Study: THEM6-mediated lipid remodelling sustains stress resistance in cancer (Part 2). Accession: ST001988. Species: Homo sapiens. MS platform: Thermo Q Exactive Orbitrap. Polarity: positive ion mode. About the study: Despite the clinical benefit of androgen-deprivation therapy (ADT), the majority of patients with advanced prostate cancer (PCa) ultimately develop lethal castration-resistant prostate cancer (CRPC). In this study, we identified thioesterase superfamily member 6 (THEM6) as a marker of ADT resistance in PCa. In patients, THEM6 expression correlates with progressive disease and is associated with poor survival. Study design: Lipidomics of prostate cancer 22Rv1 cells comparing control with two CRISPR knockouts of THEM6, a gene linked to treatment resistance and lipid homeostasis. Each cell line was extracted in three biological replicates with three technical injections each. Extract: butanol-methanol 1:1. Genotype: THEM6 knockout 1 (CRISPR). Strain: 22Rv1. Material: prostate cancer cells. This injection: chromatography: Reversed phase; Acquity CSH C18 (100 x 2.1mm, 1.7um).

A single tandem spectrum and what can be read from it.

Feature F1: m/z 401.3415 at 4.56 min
[401.3418,10000] C27H45O2+ precursor; [383.3309,656] C27H43O+ (H2O lost); [365.3193,327] C27H41+ (2 H2O lost); [187.8235,165]; [175.1120,157] C12H15O+;
[285.2582,151] C21H33+; [73.9923,126]

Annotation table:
F1 (401.3415): Ion formula C27H45O2+; adduct and structure open. Class: Steroids and steroid derivatives.
